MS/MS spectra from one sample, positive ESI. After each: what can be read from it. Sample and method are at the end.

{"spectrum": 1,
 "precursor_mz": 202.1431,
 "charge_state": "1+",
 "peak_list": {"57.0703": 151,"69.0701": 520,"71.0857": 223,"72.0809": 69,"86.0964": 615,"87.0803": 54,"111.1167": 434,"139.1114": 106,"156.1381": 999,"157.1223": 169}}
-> C10H20NO3+; most likely C10H19NO3 as [M+H]+. No structure assigned. Estimated probability 0.99. Retention 4.2 min.

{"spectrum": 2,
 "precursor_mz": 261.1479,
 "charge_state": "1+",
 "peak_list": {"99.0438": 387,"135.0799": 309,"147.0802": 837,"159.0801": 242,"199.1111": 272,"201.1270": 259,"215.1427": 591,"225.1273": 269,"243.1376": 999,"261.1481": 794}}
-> C16H21O3+; most likely C16H20O3 as [M+H]+. No structure assigned. Estimated probability 0.81. Retention 4.3 min.
Possible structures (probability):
0.07 CC(O)C=CC1C=CC(=O)C1=CCCCCCC(=O)O as [M+H-H2O]+
0.05 CC=CCC1C=CC(=O)C1=CCC1CCCC(=O)O1 as [M+H]+
0.88 other

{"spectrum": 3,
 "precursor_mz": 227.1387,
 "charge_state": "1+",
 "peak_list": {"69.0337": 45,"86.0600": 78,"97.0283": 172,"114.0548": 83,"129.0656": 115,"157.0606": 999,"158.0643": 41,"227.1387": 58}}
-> C11H19N2O3+; most likely C11H18N2O3 as [M+H]+. No structure assigned. Class: Azolidines. Estimated probability 0.98. Retention 3.9 min.
Possible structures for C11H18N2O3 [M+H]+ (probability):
0.30 pentobarbital, CCCC(C)C1(CC)C(=O)NC(=O)NC1=O
0.06 5-ethyl-5-pentan-3-yl-1,3-diazinane-2,4,6-trione, CCC(CC)C1(CC)C(=O)NC(=O)NC1=O
0.06 Amobarbital, CCC1(CCC(C)C)C(=O)N=C(O)NC1=O
0.05 5-ethyl-1-pentan-2-yl-1,3-diazinane-2,4,6-trione, CCCC(C)N1C(=O)NC(=O)C(CC)C1=O
0.53 other

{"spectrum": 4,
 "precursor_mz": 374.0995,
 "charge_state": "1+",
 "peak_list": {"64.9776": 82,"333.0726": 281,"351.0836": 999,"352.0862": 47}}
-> Unknown. Retention 4.0 min.

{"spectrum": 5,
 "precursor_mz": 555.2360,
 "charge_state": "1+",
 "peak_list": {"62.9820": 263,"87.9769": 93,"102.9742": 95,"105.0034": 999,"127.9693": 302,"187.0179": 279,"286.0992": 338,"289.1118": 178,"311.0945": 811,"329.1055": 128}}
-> Not annotated. Retention 4.2 min.

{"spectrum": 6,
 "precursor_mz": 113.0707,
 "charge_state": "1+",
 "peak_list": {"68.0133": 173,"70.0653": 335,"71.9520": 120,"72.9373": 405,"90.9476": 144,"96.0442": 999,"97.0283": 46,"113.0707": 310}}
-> Assigned ions: 96.0442 C5H6NO+, 70.0653 C4H8N+. C5H9N2O+; most likely C5H8N2O as [M+H]+. No structure assigned. Estimated probability 0.94. Retention 3.9 min.

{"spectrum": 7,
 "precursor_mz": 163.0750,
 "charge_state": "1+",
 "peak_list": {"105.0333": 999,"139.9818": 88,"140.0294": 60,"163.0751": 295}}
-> The ion is C10H11O2+. Estimated probability 0.94. Retention 4.3 min.
Possible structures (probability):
0.05 3-hydroxypropyl benzoate, O=C(OCCCO)c1ccccc1 as [M+H-H2O]+
0.05 Benzoylacetone, CC(=O)CC(=O)c1ccccc1 as [M+H]+
0.04 Allyl benzoate, C=CCOC(=O)c1ccccc1 as [M+H]+
0.86 other

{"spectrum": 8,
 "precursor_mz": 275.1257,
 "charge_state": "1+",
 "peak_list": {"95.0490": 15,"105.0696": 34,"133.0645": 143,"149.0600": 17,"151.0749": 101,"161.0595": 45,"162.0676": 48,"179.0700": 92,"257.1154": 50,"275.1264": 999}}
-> The ion is C16H19O4+. Estimated probability 0.99. Retention 4.4 min.

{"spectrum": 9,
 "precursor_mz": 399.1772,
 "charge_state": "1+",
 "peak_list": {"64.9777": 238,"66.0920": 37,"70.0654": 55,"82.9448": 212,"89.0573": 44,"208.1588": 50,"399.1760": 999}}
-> Unknown. Retention 4.0 min.

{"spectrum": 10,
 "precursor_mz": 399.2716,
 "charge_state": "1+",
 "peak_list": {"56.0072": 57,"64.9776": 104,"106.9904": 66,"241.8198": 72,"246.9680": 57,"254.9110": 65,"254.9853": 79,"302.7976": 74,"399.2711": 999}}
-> Unknown. Retention 4.0 min.

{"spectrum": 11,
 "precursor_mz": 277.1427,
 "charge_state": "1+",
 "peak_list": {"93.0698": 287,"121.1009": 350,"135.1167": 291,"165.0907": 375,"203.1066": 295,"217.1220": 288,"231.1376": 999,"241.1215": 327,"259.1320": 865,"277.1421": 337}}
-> Assigned ions: 259.1320 C16H19O3+, 231.1376 C15H19O2+. The ion is C16H21O4+. Estimated probability 0.99. Retention 4.2 min.
Possible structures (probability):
0.11 CC1=C(C)C(=O)C(CCC2(C)CCC(=O)O2)=C(C)C1=O as [M+H]+
0.07 CC(=CCC1=C(C)C(=O)C(C)=C(C)C1=O)CCC(=O)O as [M+H]+
0.06 Tocopheronic acid, CC1=C(C)C(=O)C(CCC(C)(O)CCC(=O)O)=C(C)C1=O as [M+H-H2O]+
0.76 other

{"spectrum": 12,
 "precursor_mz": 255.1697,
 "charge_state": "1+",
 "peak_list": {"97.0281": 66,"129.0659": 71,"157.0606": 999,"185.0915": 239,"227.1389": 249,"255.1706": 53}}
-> C13H23N2O3+; most likely C13H22N2O3 as [M+H]+. No structure assigned. Class: Diazines. Estimated probability 0.97. Retention 4.4 min.
Possible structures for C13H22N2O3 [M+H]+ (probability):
0.13 1,5-diethyl-5-pentan-2-yl-1,3-diazinane-2,4,6-trione, CCCC(C)C1(CC)C(=O)NC(=O)N(CC)C1=O
0.04 5,5-diethyl-1-pentan-3-yl-1,3-diazinane-2,4,6-trione, CCC(CC)N1C(=O)NC(=O)C(CC)(CC)C1=O
0.83 other

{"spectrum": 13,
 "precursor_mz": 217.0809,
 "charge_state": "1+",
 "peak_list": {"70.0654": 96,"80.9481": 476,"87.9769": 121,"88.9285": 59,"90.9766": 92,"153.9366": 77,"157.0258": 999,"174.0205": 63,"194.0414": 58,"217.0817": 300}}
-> Unassigned. Retention 4.0 min.

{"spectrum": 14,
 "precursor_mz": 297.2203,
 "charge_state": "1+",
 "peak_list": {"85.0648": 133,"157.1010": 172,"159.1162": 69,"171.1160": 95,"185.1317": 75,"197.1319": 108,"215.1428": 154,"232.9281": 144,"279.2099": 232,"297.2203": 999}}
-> Assigned ions: 279.2099 C21H27+, 215.1428 C15H19O+, 197.1319 C15H17+, 171.1160 C13H15+, 157.1010 C12H13+, 85.0648 C5H9O+. The ion is C21H29O+. Class: Steroids and steroid derivatives. Possibly formed in the source. Estimated probability 0.99. Retention 4.0 min.

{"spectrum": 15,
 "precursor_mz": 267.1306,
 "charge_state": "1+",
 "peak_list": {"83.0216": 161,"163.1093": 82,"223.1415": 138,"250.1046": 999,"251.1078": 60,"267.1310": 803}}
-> C11H20N2NaO4+; most likely C11H20N2O4 as [M+Na]+. No structure assigned. Estimated probability 0.98. Retention 4.2 min.
Possible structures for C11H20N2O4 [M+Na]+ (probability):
0.25 2-(carbamoylcarbamoyl)-2-ethyl-3-methylhexanoic acid, CCCC(C)C(CC)(C(=O)O)C(=O)NC(N)=O
0.75 other

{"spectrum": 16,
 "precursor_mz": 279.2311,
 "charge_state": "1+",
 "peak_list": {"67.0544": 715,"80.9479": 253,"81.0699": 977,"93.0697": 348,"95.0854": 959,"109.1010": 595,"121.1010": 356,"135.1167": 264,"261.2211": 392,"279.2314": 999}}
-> Main product ions: 95.0854 C7H11+, 81.0699 C6H9+, 67.0544 C5H7+. The ion is C18H31O2+. Class: Fatty Acyls. Estimated probability 1.00. Retention 4.4 min.

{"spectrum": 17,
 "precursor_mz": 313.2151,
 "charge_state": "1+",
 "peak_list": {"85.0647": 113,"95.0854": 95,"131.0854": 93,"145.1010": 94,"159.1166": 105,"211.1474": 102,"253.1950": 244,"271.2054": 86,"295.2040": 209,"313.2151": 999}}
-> The ion is C21H29O2+. Estimated probability 1.00. Retention 4.1 min.

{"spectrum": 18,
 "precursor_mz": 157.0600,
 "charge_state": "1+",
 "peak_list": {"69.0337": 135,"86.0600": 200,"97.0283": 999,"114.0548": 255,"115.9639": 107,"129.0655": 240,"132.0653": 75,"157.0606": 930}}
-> The ion is C6H9N2O3+. Class: Diazines. Possibly formed in the source. Estimated probability 1.00. Retention 4.3 min.

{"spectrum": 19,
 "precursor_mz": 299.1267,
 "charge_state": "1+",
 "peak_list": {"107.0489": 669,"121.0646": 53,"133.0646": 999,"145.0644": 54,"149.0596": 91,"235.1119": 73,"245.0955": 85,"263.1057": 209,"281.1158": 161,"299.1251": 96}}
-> Neutral formula C18H18O4 ([M+H]+); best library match Enterolactone, SMILES c1ccc(O)cc1CC1COC(=O)C1Cc1cccc(O)c1. Compound class: Furanoid lignans. Retention 4.3 min.

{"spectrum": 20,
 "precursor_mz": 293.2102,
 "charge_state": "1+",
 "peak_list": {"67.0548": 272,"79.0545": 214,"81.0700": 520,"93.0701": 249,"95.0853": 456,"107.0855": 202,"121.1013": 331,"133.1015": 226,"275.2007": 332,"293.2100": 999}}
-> Fragments: 275.2007 C18H27O2+, 121.1013 C9H13+, 95.0853 C7H11+, 81.0700 C6H9+. The ion is C18H29O3+. Class: Fatty Acyls. Estimated probability 1.00. Retention 4.3 min.

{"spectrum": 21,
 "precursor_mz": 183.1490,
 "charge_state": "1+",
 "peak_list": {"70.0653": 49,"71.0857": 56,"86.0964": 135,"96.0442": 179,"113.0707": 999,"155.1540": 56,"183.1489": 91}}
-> The ion is C10H19N2O+. Estimated probability 1.00. Retention 3.9 min.

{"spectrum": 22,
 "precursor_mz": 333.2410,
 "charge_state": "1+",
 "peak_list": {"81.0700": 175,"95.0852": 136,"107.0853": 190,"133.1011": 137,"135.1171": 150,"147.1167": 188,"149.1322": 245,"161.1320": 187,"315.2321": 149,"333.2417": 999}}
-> C21H33O3+; most likely C21H32O3 as [M+H]+. No structure assigned. Class: Steroids and steroid derivatives. Estimated probability 0.93. Retention 4.2 min.
Possible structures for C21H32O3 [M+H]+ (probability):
0.10 CC12CCC3C(CCC4CC(O)CCC43C)C1CC=C2C(=O)CO (in silico)
0.07 Alfaxalone, CC(=O)C1CCC2C3CCC4CC(O)CCC4(C)C3C(=O)CC12C
0.06 CC(=O)C1=CC(O)C2C3CCC4CC(O)CCC4(C)C3CCC12C
0.04 CC(=O)C1CC2C3CCC4CC(O)CCC4(C)C3CCC2(C)C1=O
0.03 CC(=O)C12OC1CC1C3CCC4CC(O)CCC4(C)C3CCC12C
0.70 other

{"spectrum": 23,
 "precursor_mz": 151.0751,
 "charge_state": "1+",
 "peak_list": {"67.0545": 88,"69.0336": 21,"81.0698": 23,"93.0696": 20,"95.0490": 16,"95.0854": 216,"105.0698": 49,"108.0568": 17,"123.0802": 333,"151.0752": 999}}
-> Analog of 4-Methylcatechol (Cc1ccc(O)c(O)c1); mass difference +26.0157, +C2H2. Likely C9H10O2, observed as [M+H]+. Suggests C2H2 more (two carbons and a double bond). The formula is firmer than the structure. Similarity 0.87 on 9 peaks. Retention 4.3 min.

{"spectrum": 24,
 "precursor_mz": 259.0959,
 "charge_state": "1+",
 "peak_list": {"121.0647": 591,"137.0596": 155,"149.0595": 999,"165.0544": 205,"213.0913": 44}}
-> The ion is C15H15O4+. Class: Stilbenes. Estimated probability 1.00. Retention 4.4 min.

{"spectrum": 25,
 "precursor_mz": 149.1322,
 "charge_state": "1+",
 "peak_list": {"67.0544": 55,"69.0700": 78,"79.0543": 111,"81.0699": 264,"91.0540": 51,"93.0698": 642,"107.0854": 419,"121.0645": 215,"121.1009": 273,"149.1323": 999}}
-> The ion is C11H17+. Estimated probability 1.00. Retention 4.4 min.

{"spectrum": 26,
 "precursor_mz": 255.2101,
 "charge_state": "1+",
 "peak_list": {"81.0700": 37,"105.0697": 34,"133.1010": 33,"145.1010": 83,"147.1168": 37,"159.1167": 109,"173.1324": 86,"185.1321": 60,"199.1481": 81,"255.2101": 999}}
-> Peaks explained: 199.1481 C15H19+, 185.1321 C14H17+, 173.1324 C13H17+, 159.1167 C12H15+, 147.1168 C11H15+, 145.1010 C11H13+. The ion is C19H27+. Class: Steroids and steroid derivatives. Estimated probability 1.00. Retention 4.0 min.

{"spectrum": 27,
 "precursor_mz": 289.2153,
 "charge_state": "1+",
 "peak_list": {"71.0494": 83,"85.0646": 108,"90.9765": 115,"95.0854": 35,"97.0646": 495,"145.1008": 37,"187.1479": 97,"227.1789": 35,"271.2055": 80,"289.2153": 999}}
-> The ion is C19H29O2+. Class: Steroids and steroid derivatives. Estimated probability 1.00. Retention 4.1 min.

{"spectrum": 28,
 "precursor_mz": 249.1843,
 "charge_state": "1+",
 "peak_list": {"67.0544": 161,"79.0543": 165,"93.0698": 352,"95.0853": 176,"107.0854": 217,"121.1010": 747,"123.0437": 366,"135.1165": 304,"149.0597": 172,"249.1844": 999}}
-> Fragment formulas: 123.0437 C7H7O2+, 121.1010 C9H13+, 93.0698 C7H9+. The ion is C16H25O2+. Estimated probability 1.00. Retention 4.4 min.

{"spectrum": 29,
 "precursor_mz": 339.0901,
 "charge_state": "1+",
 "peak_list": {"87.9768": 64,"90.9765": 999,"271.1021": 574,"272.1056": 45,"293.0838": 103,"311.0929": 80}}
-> No annotation. Retention 4.0 min.

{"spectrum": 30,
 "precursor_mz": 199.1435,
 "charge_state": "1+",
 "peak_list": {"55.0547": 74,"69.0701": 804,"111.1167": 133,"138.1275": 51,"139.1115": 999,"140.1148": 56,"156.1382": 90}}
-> Fragment formulas: 139.1115 C9H15O+, 69.0701 C5H9+. C10H19N2O2+; most likely C10H18N2O2 as [M+H]+. No structure assigned. Estimated probability 0.96. Retention 4.2 min.
Possible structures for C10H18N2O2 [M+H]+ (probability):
0.09 N-carbamoyl-2-ethylideneheptanamide, CC=C(CCCCC)C(=O)NC(N)=O
0.09 2-amino-5-hexyl-5-methyl-1,3-oxazol-4-one, CCCCCCC1(C)OC(N)=NC1=O
0.82 other

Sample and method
Source: Rattus
Instrument: Q Exactive
Preparation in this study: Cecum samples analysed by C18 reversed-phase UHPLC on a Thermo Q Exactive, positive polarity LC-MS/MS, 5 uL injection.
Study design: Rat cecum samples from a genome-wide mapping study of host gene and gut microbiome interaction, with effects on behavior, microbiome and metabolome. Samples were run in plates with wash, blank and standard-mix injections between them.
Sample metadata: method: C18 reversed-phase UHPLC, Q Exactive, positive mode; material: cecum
Project: SEED - Rat Cecum
